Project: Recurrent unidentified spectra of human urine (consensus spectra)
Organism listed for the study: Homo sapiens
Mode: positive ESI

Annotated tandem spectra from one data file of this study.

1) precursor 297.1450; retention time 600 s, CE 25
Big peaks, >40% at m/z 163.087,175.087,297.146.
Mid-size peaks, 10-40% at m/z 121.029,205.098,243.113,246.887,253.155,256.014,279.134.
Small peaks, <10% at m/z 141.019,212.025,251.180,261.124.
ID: Ion formula C14H21N2O5+; adduct and structure open. Confidence 0.99.

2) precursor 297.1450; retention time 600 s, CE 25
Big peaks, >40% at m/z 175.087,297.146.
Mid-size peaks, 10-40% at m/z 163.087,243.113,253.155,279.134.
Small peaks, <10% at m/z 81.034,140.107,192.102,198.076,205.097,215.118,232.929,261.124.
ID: Ion formula C14H21N2O5+; adduct and structure open. Confidence 0.99.

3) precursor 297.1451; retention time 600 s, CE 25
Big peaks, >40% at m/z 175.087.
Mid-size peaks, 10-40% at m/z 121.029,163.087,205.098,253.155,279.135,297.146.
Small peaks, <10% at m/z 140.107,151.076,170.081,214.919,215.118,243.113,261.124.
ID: Ion formula C14H21N2O5+; adduct and structure open. Confidence 0.99.

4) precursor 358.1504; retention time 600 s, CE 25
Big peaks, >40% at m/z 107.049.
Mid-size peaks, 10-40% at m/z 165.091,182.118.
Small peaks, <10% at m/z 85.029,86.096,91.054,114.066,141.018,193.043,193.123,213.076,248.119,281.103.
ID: Main product ions: 182.118 C10H16NO2+, 165.091 C10H13O2+, 107.049 C7H7O+. Ion formula C16H24NO8+; adduct and structure open. Likely class: Organooxygen compounds. Confidence 1.00.

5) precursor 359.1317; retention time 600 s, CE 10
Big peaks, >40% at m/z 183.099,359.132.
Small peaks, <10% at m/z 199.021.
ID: Ion C14H24NaO9+, likely [M+Na]+ of C14H24O9; structure open. Confidence 0.98.

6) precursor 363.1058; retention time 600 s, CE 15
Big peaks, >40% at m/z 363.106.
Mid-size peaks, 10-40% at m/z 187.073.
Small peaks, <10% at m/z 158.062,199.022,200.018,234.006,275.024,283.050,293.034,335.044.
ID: Ion C16H20NaO8+, likely [M+Na]+ of C16H20O8; structure open. Confidence 0.99.

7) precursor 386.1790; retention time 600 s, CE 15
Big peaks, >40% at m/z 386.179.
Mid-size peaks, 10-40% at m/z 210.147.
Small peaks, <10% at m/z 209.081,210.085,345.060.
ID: Ion C16H29NNaO8+, likely [M+Na]+ of C16H29NO8; structure open. Confidence 0.94.

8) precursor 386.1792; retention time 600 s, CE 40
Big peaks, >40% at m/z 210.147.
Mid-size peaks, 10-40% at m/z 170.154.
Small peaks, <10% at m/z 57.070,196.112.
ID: Assigned ions: 210.147 C10H21NNaO2+, 170.154 C10H20NO+. Ion C16H29NNaO8+, likely [M+Na]+ of C16H29NO8; structure open. Confidence 0.92.

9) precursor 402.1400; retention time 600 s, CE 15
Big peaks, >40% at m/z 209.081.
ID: Ion C17H24NO10+, likely [M+NH4]+ of C17H20O10; structure open. Confidence 0.95.

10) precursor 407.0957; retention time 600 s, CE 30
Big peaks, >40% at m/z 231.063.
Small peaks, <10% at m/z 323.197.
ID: Ion C17H20NaO10+, likely [M+Na]+ of C17H20O10; structure open. Confidence 0.96.
Candidates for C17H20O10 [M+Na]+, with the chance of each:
  O=C1CCC(Cc2ccc(OC3OC(C(=O)O)C(O)C(O)C3O)c(O)c2)O1 (0.05)
  O=C1CCC(Cc2cc(O)cc(OC3OC(C(=O)O)C(O)C(O)C3O)c2)O1 (0.04)
  COc1cc(C=CC(C)=O)c(O)cc1OC1OC(C(=O)O)C(O)C(O)C1O (0.03)
  something else (0.88)

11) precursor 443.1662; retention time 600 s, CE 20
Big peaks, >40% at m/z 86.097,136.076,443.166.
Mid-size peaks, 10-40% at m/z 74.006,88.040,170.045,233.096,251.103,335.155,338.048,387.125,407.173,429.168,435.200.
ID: Ion formula C19H27N2O10+; adduct and structure open. Another ion of the same compound would help confirm this. Confidence 0.93.

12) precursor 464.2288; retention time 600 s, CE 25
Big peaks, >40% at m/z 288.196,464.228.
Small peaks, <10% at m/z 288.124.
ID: Peaks explained: 288.196 C18H26NO2+, 288.124 C16H18NO4+. Ion formula C24H34NO8+; adduct and structure open. Confidence 0.93.

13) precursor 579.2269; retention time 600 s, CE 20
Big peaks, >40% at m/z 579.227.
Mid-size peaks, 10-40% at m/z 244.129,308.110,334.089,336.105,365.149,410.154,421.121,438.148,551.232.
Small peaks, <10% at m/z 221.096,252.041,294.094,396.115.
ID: Fragments: 551.232 C27H29F2N8O3+, 438.148 C21H18F2N7O2+, 421.121 C21H15F2N6O2+, 336.105 C17H16F2NO4+, 334.089 C17H14F2NO4+, 244.129 C10H18N3O4+. Ion C28H29F2N8O4+; neutral C28H28F2N8O4, RDBE 18; structure open.

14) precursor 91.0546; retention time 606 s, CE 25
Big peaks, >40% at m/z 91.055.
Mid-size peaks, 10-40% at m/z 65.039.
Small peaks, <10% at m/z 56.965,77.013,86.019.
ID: Ion formula C7H7+; adduct and structure open. Confidence 0.94.

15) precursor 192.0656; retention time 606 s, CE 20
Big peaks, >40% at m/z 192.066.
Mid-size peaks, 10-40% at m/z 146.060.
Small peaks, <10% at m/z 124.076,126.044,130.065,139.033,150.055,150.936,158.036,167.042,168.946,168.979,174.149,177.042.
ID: Assigned ions: 146.060 C9H8NO+, 130.065 C9H8N+. Ion formula C10H10NO3+; adduct and structure open. May be an in-source fragment. Confidence 1.00.

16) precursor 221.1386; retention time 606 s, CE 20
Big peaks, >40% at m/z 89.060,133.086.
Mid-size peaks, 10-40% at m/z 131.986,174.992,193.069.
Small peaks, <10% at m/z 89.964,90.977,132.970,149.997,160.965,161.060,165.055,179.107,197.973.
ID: Fragments: 133.086 C6H13O3+, 89.060 C4H9O2+. Ion C10H21O5+, likely [M+H]+ of C10H20O5; structure open. Confidence 0.94.
Candidates, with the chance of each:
  15-Crown-5, C1COCCOCCOCCOCCO1 as [M+H]+ (0.50)
  pentaethylene glycol, OCCOCCOCCOCCOCCO as [M+H-H2O]+ (0.14)
  something else (0.36)

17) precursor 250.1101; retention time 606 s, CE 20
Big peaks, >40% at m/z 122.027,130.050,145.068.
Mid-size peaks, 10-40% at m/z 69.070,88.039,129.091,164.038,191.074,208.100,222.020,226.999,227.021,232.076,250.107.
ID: Ion C10H20NO4S+, likely [M+H]+ of C10H19NO4S; structure open. Likely class: Carboxylic acids and derivatives. Confidence 0.96.

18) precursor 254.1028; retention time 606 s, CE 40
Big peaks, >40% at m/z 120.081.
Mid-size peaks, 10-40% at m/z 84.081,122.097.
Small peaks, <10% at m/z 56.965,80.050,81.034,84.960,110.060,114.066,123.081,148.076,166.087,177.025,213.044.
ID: Ion C12H16NO5+, likely [M+H]+ of C12H15NO5; structure open. Likely class: Carboxylic acids and derivatives. Confidence 0.90.
Candidates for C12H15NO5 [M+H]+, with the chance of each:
  O=C(NC(Cc1ccccc1)C(=O)O)C(O)CO (in silico) (0.11)
  something else (0.89)

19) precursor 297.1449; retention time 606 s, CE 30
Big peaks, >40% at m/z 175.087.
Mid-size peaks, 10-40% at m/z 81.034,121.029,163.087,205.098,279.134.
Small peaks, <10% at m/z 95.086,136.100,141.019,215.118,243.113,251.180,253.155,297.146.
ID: Ion formula C14H21N2O5+; adduct and structure open. Confidence 0.99.

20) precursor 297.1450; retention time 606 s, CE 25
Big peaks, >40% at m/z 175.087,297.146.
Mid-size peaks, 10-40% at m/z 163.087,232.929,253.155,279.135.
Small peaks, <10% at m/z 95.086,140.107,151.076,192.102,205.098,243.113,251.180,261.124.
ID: Ion formula C14H21N2O5+; adduct and structure open. Confidence 0.99.

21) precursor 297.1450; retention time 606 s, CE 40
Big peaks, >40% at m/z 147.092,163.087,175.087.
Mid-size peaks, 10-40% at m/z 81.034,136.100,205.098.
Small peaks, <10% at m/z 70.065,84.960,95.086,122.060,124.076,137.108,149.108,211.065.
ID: Peaks explained: 205.098 C11H13N2O2+, 175.087 C10H11N2O+, 163.087 C9H11N2O+, 147.092 C9H11N2+, 81.034 C5H5O+, 70.065 C4H8N+. Ion C14H21N2O5+, likely [M+H]+ of C14H20N2O5; structure open. Confidence 0.94.

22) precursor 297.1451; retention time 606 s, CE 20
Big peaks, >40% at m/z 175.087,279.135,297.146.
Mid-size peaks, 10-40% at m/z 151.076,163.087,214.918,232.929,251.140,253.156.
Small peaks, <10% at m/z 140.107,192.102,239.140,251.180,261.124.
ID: Ion formula C14H21N2O5+; adduct and structure open. Confidence 0.99.

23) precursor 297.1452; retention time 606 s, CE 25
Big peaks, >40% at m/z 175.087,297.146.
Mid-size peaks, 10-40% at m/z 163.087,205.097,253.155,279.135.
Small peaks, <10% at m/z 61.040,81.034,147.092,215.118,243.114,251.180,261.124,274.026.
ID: Main product ions: 279.135 C14H19N2O4+, 175.087 C10H11N2O+. Ion formula C14H21N2O5+; adduct and structure open. Confidence 0.99.

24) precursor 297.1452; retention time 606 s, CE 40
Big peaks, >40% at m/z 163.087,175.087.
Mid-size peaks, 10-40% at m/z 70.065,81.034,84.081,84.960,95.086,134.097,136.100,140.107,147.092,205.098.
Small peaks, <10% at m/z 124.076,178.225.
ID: Ion C14H21N2O5+, likely [M+H]+ of C14H20N2O5; structure open. Confidence 0.93.

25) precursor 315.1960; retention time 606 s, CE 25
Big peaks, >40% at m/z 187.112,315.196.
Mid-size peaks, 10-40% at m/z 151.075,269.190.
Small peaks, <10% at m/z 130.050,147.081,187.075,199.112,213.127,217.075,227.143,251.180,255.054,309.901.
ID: C20H26O3, [M+H]+: 1,4a-dimethyl-9-oxo-7-propan-2-yl-3,4,10,10a-tetrahydro-2H-phenanthrene-1-carboxylic acid or an isomer (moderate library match). CC(C)c1ccc2c(c1)C(=O)CC1C(C)(C(=O)O)CCCC21C. (Prenol lipids)

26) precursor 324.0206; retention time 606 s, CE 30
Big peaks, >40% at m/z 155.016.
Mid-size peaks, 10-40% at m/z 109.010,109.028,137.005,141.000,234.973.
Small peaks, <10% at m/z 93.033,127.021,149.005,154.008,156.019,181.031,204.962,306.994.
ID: Fragments: 234.973 C7H7O5S2+, 155.016 C7H7O2S+, 141.000 C6H5O2S+, 137.005 C7H5OS+. Ion formula C10H14NO7S2+; adduct and structure open. Confidence 1.00.

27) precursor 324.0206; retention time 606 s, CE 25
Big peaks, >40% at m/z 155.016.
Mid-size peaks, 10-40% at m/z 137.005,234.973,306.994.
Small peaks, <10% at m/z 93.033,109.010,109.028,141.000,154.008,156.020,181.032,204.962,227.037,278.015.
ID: Ion formula C10H14NO7S2+; adduct and structure open. Confidence 1.00.

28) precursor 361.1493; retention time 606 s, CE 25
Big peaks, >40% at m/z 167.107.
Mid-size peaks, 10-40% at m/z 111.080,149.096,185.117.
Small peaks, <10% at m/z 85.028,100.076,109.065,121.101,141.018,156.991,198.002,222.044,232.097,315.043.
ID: Ion formula C16H25O9+; adduct and structure open. Confidence 0.94.

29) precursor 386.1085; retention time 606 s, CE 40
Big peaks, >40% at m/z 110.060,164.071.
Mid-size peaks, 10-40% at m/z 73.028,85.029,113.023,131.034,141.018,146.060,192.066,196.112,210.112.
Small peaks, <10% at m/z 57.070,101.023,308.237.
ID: Fragments: 164.071 C9H10NO2+, 110.060 C6H8NO+. Ion formula C16H20NO10+; adduct and structure open. Likely class: Organooxygen compounds. Confidence 1.00.

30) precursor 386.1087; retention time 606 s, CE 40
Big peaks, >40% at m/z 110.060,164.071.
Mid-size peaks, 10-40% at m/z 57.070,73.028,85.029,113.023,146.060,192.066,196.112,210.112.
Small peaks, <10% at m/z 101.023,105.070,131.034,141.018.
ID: Ion formula C16H20NO10+; adduct and structure open. Likely class: Organooxygen compounds. Confidence 1.00.

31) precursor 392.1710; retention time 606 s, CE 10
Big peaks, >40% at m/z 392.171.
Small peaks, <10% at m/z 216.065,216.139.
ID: Ion formula C20H26NO7+; adduct and structure open. Confidence 0.95.

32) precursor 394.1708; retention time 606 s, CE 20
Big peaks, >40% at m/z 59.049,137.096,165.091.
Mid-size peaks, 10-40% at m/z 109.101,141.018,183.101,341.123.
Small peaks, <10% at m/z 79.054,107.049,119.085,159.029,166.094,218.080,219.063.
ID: Fragments: 165.091 C10H13O2+, 137.096 C9H13O+, 59.049 C3H7O+. Ion C16H28NO10+, likely [M+NH4]+ of C16H24O10; structure open. Confidence 0.99.

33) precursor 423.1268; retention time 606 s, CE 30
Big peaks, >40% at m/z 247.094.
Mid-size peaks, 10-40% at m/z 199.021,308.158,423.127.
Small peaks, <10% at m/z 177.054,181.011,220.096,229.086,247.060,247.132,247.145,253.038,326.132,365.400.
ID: Peaks explained: 247.132 C13H20NaO3+, 247.094 C12H16NaO4+, 247.060 C13H11O5+, 229.086 C14H13O3+, 199.021 C6H8NaO6+, 177.054 C10H9O3+. Ion C18H24NaO10+, likely [M+Na]+ of C18H24O10; structure open. Confidence 0.96.
